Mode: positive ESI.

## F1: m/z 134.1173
58.0654 1 C3H8N+ (loss of C3H8O2)
59.0734 1
70.0653 1 C4H8N+ (loss of C2H8O2)
72.0810 13 C4H10N+ (loss of C2H6O2)
74.0237 1
79.0542 1
88.0392 1
88.0757 1 C4H10NO+ (loss of C2H6O)
90.0912 15 C4H12NO+ (loss of C2H4O)
92.9001 1
102.0912 9 C5H12NO+ (loss of CH4O)
106.0649 1
107.0489 1
134.1173 100 C6H16NO2+ precursor
The ion is C6H16NO2+. Likely class: Organonitrogen compounds. Retention 0.3 min.
Candidates, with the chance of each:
46% bis(2-hydroxyethyl)-dimethylazanium, C[N+](C)(CCO)CCO as [M]+
3% Ethyl diethanolamine, CCN(CCO)CCO as [M+H]+
51% none of these

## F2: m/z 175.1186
60.0560 54
70.0654 100 C4H8N+ (loss of C2H7N3O2)
84.0444 19 C4H6NO+ (loss of C2H9N3O)
85.0284 13 C4H5O2+ (loss of C2H10N4)
87.0440 19 C4H7O2+ (loss of C2H8N4)
116.0705 64 C5H10NO2+ (loss of CH5N3)
128.0705 39
128.1068 28
130.0860 14
130.0971 25 C5H12N3O+ (loss of CH3NO)
132.9581 27
156.0655 13
158.0921 15 C6H12N3O2+ (loss of NH3)
175.1183 59 C6H15N4O2+ precursor
The ion is C6H15N4O2+. Retention 0.3 min.

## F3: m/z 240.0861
55.0547 12 C4H7+ (loss of C7H7NO5)
84.0807 17 C5H10N+ (loss of C6H4O5)
85.0648 24 C5H9O+ (loss of C6H5NO4)
87.0440 15 C4H7O2+ (loss of C7H7NO3)
101.0596 24 C5H9O2+ (loss of C6H5NO3)
109.0759 17
110.0599 37 C6H8NO+ (loss of C5H6O4)
140.0340 100 C6H6NO3+ (loss of C5H8O2)
150.0547 12 C8H8NO2+ (loss of C3H6O3)
194.0809 22 C10H12NO3+ (loss of CH2O2)
194.1174 22
196.0971 12 C10H14NO3+ (loss of CO2)
224.0895 14
240.0858 56 C11H14NO5+ precursor
C11H14NO5+; most likely C11H13NO5 as [M+H]+. No structure assigned. Retention 0.4 min.

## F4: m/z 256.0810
70.0654 3
84.0808 3
85.0285 41 C4H5O2+ (loss of C7H9NO4)
85.0648 2
97.0283 2
108.0441 3
126.0549 100 C6H8NO2+ (loss of C5H6O4)
127.0582 3
130.0497 2
131.0337 5 C5H7O4+ (loss of C6H7NO2)
155.0814 2
210.1124 2
238.1053 3
256.0817 49 C11H14NO6+ precursor
The ion is C11H14NO6+. Retention 0.4 min.
Candidates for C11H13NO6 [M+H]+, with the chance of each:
36% Diroximel, COC(=O)C=CC(=O)OCCN1C(=O)CCC1=O
20% 2-(3-hydroxy-2-methyl-4-oxo-1-pyridinyl)pentanedioic acid, Cc1c(O)c(=O)ccn1C(CCC(=O)O)C(=O)O
44% none of these

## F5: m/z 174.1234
57.0452 23 C2H5N2+ (loss of C5H11NO2)
60.0560 7
70.0654 12 C4H8N+ (loss of C3H8N2O2)
71.0606 24 C3H7N2+ (loss of C4H9NO2)
87.0441 36 C4H7O2+ (loss of C3H9N3)
104.0705 18 C4H10NO2+ (loss of C3H6N2)
115.0755 7 C6H11O2+ (loss of CH5N3)
116.0706 7 C5H10NO2+ (loss of C2H6N2)
128.0705 27 C6H10NO2+ (loss of CH6N2)
128.1070 14
132.9584 11
143.0814 10 C6H11N2O2+ (loss of CH5N)
156.0653 9
174.1241 100 C7H16N3O2+ precursor
C7H16N3O2+; most likely C7H15N3O2 as [M+H]+. No structure assigned. Retention 0.4 min.
Candidates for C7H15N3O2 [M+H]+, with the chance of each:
22% CN=C(NC)NCCCC(=O)O (in silico)
78% none of these

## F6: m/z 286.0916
70.0656 2
81.0336 2
84.0808 2
85.0284 2
97.0285 2
106.0286 14 C6H4NO+ (loss of C6H12O6)
109.0284 2
116.0704 2
124.0393 100 C6H6NO2+ (loss of C6H10O5)
127.0386 2
250.0706 7 C12H12NO5+ (loss of 2 H2O)
268.0813 4 C12H14NO6+ (loss of H2O)
268.1558 2
286.0919 47 C12H16NO7+ precursor
The ion is C12H16NO7+. Retention 0.4 min.
Candidates, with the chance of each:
25% Buchananine, O=C(OCC1OC(O)C(O)C(O)C1O)c1cccnc1 as [M+H]+
6% O=CC(O)C(O)C(O)C(O)COC(=O)c1ccncc1 as [M+H]+
5% O=CC(O)C(O)C(O)C(O)COC(=O)c1cccnc1 as [M+H]+
3% N-Glucosylnicotinate, O=C(O)c1ccc[n+](C2OC(CO)C(O)C(O)C2O)c1 as [M]+
61% none of these

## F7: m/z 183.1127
83.0604 22 C4H7N2+ (loss of C5H8O2)
87.0441 7 C4H7O2+ (loss of C5H8N2)
95.0492 27 C6H7O+ (loss of C3H8N2O)
98.0599 9 C5H8NO+ (loss of C4H7NO)
109.0650 7 C7H9O+ (loss of C2H6N2O)
116.0708 9 C5H10NO2+ (loss of C4H5N)
123.0441 16 C7H7O2+ (loss of C2H8N2)
123.0805 8
136.0756 7 C8H10NO+ (loss of CH5NO)
137.1072 13 C8H13N2+ (loss of CH2O2)
138.0549 7 C7H8NO2+ (loss of C2H7N)
165.1025 40 C9H13N2O+ (loss of H2O)
166.0494 15
183.1129 100 C9H15N2O2+ precursor
C9H15N2O2+; most likely C9H14N2O2 as [M+H]+. No structure assigned. Retention 0.4 min.

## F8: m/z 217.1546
70.0655 13 C4H8N+ (loss of C6H13NO3)
71.0494 11 C4H7O+ (loss of C6H14N2O2)
72.0811 26 C4H10N+ (loss of C6H11NO3)
84.0809 81 C5H10N+ (loss of C5H11NO3)
99.0441 35 C5H7O2+ (loss of C5H14N2O)
104.1069 11 C5H14NO+ (loss of C5H7NO2)
126.0915 19 C7H12NO+ (loss of C3H9NO2)
128.1071 12 C7H14NO+ (loss of C3H7NO2)
129.1021 100 C6H13N2O+ (loss of C4H8O2)
130.0858 17 C6H12NO2+ (loss of C4H9NO)
158.1177 14 C8H16NO2+ (loss of C2H5NO)
170.1180 12 C9H16NO2+ (loss of CH5NO)
200.1282 14 C10H18NO3+ (loss of NH3)
217.1550 32 C10H21N2O3+ precursor
C10H21N2O3+; most likely C10H20N2O3 as [M+H]+. No structure assigned. Likely class: Carboxylic acids and derivatives. Retention 0.4 min.
Candidates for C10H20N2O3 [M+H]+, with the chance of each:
15% ethyl (2S)-2-acetamido-6-aminohexanoate, CCOC(=O)C(CCCCN)NC(C)=O
4% Lys-C4:0, CCCC(=O)NC(CCCCN)C(=O)O
81% none of these

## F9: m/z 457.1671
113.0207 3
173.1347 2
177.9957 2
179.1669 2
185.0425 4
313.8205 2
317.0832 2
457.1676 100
No annotation. Retention 0.5 min.

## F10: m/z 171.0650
56.9652 24
65.0389 6 C5H5+ (loss of C3H6O4)
72.0446 35
81.0699 13 C6H9+ (loss of C2H2O4)
83.0489 14 C5H7O+ (loss of C3H4O3)
83.0855 14 C6H11+ (loss of C2O4)
89.0707 37
111.0439 64 C6H7O2+ (loss of C2H4O2)
124.0757 48
125.0596 8 C7H9O2+ (loss of CH2O2)
139.0388 100 C7H7O3+ (loss of CH4O)
148.9769 20
161.0116 17
171.0637 15 C8H11O4+ precursor
C8H11O4+; most likely C8H10O4 as [M+H]+. No structure assigned. Retention 0.5 min.

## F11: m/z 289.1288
60.0560 11
84.0808 2
95.0484 1
127.0386 3
163.0387 2
173.0977 1
207.0186 2
212.0703 17 C13H10NO2+ (loss of CH7N3O)
230.0810 80 C13H12NO3+ (loss of CH5N3)
231.0852 6
271.1199 3
289.1286 100 C14H17N4O3+ precursor
Ion formula probably C14H17N4O3+. Retention 0.6 min.

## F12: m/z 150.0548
67.0545 17 C5H7+ (loss of C3HNO2)
79.0543 8 C6H7+ (loss of C2HNO2)
91.0541 8 C7H7+ (loss of CHNO2)
93.0698 7
94.0651 49 C6H8N+ (loss of C2O2)
95.0854 6
105.0334 10 C7H5O+ (loss of CH3NO)
105.0695 10
106.0651 14 C7H8N+ (loss of CO2)
121.0645 6
122.0599 31 C7H8NO+ (loss of CO)
123.0433 8 C7H7O2+ (loss of HCN)
123.0802 7
150.0548 100 C8H8NO2+ precursor
The ion is C8H8NO2+. Retention 0.6 min.

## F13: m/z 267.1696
66.0387 3
67.0545 4 C5H7+
85.0648 26 C5H9O+ (loss of C9H14N2O2)
137.1070 40 C8H13N2+ (loss of C6H10O3)
138.0908 3 C8H12NO+ (loss of C6H11NO2)
150.9701 3
165.0537 3 C9H9O3+ (loss of C5H14N2)
220.1077 3
221.1098 4
221.1647 13 C13H21N2O+ (loss of CH2O2)
222.1123 4 C12H16NO3+ (loss of C2H7N)
249.1235 4
267.1690 100 C14H23N2O3+ precursor
The ion is C14H23N2O3+. Retention 0.6 min.

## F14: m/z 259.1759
60.0560 4
70.0654 16 C4H8N+ (loss of C7H15N3O3)
112.0869 11 C5H10N3+ (loss of C6H13NO3)
115.0867 13 C5H11N2O+ (loss of C6H12N2O2)
116.0702 17 C5H10NO2+ (loss of C6H13N3O)
117.0543 3
125.0594 3
158.0923 36 C6H12N3O2+ from *C(CCCNC(=N)N)C(=O)O
175.1187 26 C6H15N4O2+ from *NC(CCCNC(=N)N)C(=O)O
199.1441 12 C10H19N2O2+ (loss of CH4N2O)
200.1275 28 C10H18NO3+ from *CCCC(NC(=O)CCCC)C(=O)O
241.1649 3 C11H21N4O2+ (loss of H2O)
242.1491 25 C11H20N3O3+ (loss of NH3)
259.1761 100 C11H23N4O3+ precursor
[M+H]+, C11H22N4O3, CCCCC(=O)NC(CCCNC(=N)N)C(=O)O, Arg-C5:0 [level 2]. Retention 0.7 min.

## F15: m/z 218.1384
63.9182 4
98.0964 5 C6H12N+ (loss of C4H8O4)
104.0706 7 C4H10NO2+ (loss of C6H10O2)
172.1331 100 C9H18NO2+ (loss of CH2O2)
178.0611 6
194.9436 12
The ion is C10H20NO4+. Likely class: Carboxylic acids and derivatives. Retention 0.8 min.

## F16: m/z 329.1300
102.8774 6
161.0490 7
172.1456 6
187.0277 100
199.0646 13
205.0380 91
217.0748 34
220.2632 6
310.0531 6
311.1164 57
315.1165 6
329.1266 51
Unassigned. Retention 0.9 min.

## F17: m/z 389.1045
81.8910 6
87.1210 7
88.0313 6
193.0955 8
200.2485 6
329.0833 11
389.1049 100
Unassigned. Retention 1.0 min.

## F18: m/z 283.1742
87.0441 2 C4H7O2+ (loss of C8H20O5)
89.0596 100 C4H9O2+ from *CCOCCO
90.0630 2
107.0700 1
133.0857 40 C6H13O3+ from *CCOCCOCCO
177.1120 7 C8H17O4+ from *CCOCCOCCOCCO
225.1091 2
239.1480 1 C10H23O6+ (loss of C2H4O)
242.0807 1
265.1043 4
265.1409 11
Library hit: Hexaethylene glycol; C12H26O7; [M+H]+; C(CO)OCCOCCOCCOCCOCCO. Retention 1.7 min.

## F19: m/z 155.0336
71.0493 6 C4H7O+ (loss of C3O3)
72.9374 16
90.9476 7
95.0491 10
95.0854 6
97.0647 6
99.0439 26 C5H7O2+ (loss of C2O2)
109.0283 8 C6H5O2+ (loss of CH2O2)
112.0154 11 C5H4O3+•
113.9636 24
127.0388 100 C6H7O3+ (loss of CO)
131.9739 15
140.0466 12
155.0337 38 C7H7O4+ precursor
C7H7O4+; most likely C7H6O4 as [M+H]+. No structure assigned. Retention 1.7 min.

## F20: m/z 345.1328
62.0258 5
131.0483 9 C9H7O+
181.0498 7 C9H9O4+ (loss of C10H12O2)
182.0528 10
191.0701 84 C11H11O3+ (loss of C8H10O3)
193.0489 24 C10H9O4+ (loss of C9H12O2)
253.0858 10 C16H13O3+ (loss of C3H8O3)
285.1120 11 C17H17O4+ (loss of C2H4O2)
286.1175 7
313.1062 100 C18H17O5+ (loss of CH4O)
314.1119 8
345.1379 49
Ion formula probably C19H21O6+. Retention 1.8 min.

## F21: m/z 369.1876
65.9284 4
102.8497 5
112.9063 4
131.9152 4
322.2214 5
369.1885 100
Unassigned. Retention 1.9 min.

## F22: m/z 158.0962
55.9347 3
70.0652 5 C4H8N+ (loss of C7H4)
97.0074 6
97.0645 5
106.9918 5
125.0024 13
128.9503 2
130.0647 3 C9H8N+ (loss of C2H4)
131.0853 5 C10H11+ (loss of HCN)
135.9449 2
139.0751 2
140.9998 1
143.0727 30 C10H9N+•
158.0962 100 C11H12N+ precursor
The ion is C11H12N+. Retention 1.9 min.

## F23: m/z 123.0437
53.0389 6 C4H5+ (loss of C3H2O2)
55.0546 5
67.0544 33 C5H7+ (loss of C2O2)
72.9372 13
79.0542 6 C6H7+ (loss of CO2)
81.0699 28
90.9476 6
93.0699 9
95.0490 60 C6H7O+ (loss of CO)
95.0854 36
97.0075 4
105.0334 5 C7H5O+ (loss of H2O)
105.0696 5
123.0438 100 C7H7O2+ precursor
The ion is C7H7O2+. May be an in-source fragment. Retention 1.9 min.

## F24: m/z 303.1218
56.9986 3
123.0438 6 C7H7O2+ (loss of C10H12O3)
137.0595 100 C8H9O2+ (loss of C9H10O3)
147.0444 3
151.0389 23 C8H7O3+ (loss of C9H12O2)
165.0538 3
167.0700 4
226.9964 3
The ion is C17H19O5+. Retention 1.9 min.

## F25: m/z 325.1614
99.0432 1 C5H7O2+
181.0498 1
206.7815 1
307.1179 1
307.1506 13 C15H24NaO5+ (loss of H2O)
321.1170 1
325.1610 100 C15H26NaO6+ precursor
C15H26NaO6+; most likely C15H26O6 as [M+Na]+. No structure assigned. Retention 2.0 min.

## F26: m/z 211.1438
81.0447 3
98.0601 4 C5H8NO+ (loss of C6H11NO)
99.0438 5 C5H7O2+ (loss of C6H12N2)
109.0645 3
116.0705 9 C5H10NO2+ (loss of C6H9N)
123.0800 3
137.0594 4
147.0803 3
151.0751 4
165.0906 3
165.1385 11 C10H17N2+ (loss of CH2O2)
193.1333 100 C11H17N2O+ (loss of H2O)
194.1373 5
211.1440 77 C11H19N2O2+ precursor
C11H19N2O2+; most likely C11H18N2O2 as [M+H]+. No structure assigned. Retention 2.0 min.
Candidates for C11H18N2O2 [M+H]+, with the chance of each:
49% 8-(1H-imidazol-5-yl)octanoic acid, O=C(O)CCCCCCCc1cnc[nH]1
51% none of these

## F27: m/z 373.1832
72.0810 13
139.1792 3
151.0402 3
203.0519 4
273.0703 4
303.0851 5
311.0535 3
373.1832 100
No annotation. Retention 2.1 min.

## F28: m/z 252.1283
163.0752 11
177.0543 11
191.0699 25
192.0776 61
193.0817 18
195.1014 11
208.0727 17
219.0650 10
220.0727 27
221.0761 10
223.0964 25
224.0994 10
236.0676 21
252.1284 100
Not annotated. Retention 2.2 min.

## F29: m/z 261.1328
57.0339 10 C3H5O+
79.0543 11 C6H7+ (loss of C6H14O6)
81.0700 29 C6H9+ (loss of C6H12O6)
95.0854 32 C7H11+ (loss of C5H10O6)
105.0697 14 C8H9+ (loss of C4H12O6)
117.0545 9 C5H9O3+ (loss of C7H12O3)
123.0803 100
127.0751 6 C7H11O2+ (loss of C5H10O4)
133.0646 7 C9H9O+ (loss of C3H12O5)
141.0909 8 C8H13O2+ (loss of C4H8O4)
151.0753 54 C9H11O2+ (loss of C3H10O4)
169.0857 10 C9H13O3+ (loss of C3H8O3)
187.0963 7 C9H15O4+ (loss of C3H6O2)
261.1326 23 C12H21O6+ precursor
The ion is C12H21O6+. Retention 2.2 min.

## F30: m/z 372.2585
87.0441 5 C4H7O2+
89.0597 100 C4H9O2+
90.0631 6
133.0858 74 C6H13O3+
134.0892 2
177.1121 17 C8H17O4+ (loss of C8H21NO4)
209.0825 1
236.1482 1
239.1485 2
283.1745 2
306.2754 1
327.2008 40 C14H31O8+ (loss of C2H7N)
328.2053 2
372.2604 3 C16H38NO8+ precursor
C16H38NO8+; most likely C16H34O8 as [M+NH4]+. No structure assigned. Retention 2.3 min.
Candidates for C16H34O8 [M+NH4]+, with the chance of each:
20% CCOCCOCCOCCOCCOCCOCCOCCO
80% none of these

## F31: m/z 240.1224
69.0701 6 C5H9+ (loss of C7H9NO4)
73.0651 3 C4H9O+ (loss of C8H9NO3)
97.0647 2
99.0442 3
111.0804 2
126.0549 84 C6H8NO2+ (loss of C6H10O2)
127.0581 2
135.0805 2
163.0749 2
177.0908 3
181.0860 3
195.1012 2
223.1329 4
240.1228 100 C12H18NO4+ precursor
The ion is C12H18NO4+. Retention 2.4 min.

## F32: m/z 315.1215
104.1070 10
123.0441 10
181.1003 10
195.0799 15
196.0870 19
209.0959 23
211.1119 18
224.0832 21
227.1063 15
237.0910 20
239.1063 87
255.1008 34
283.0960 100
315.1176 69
Not annotated. Retention 2.4 min.

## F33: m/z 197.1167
71.0493 23 C4H7O+ (loss of C7H10O2)
81.0698 25 C6H9+ (loss of C5H8O3)
95.0854 27 C7H11+ (loss of C4H6O3)
109.0647 39 C7H9O+ (loss of C4H8O2)
109.1010 35 C8H13+ (loss of C3H4O3)
111.0804 60 C7H11O+ (loss of C4H6O2)
133.1008 35 C10H13+ (loss of CH2O2 + H2O)
137.0957 85 C9H13O+ (loss of C2H4O2)
139.0754 39 C8H11O2+ (loss of C3H6O)
151.0388 33
151.1116 73 C10H15O+ (loss of CH2O2)
161.0955 23 C11H13O+ (loss of 2 H2O)
179.1062 98 C11H15O2+ (loss of H2O)
197.1163 100 C11H17O3+ precursor
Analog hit: 5-(6-Methyl-6-hydroxyheptyl)furan-2(5H)-one | CC(C)(O)CCCCCC1C=CC(=O)O1 | [M+H-H2O]+ | delta +1.9793 | +O -CH2. That gives C11H17O3+. The formula is firmer than the structure. Retention 2.4 min.

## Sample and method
Source: Homo sapiens
Instrument: Q Exactive
Time: visit 1
Method: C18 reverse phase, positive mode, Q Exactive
Extract: ethanol-water (9:1)
Treatment: sleep restriction/sleep loss
Material: stool
Data set: ONR Primary - Stool
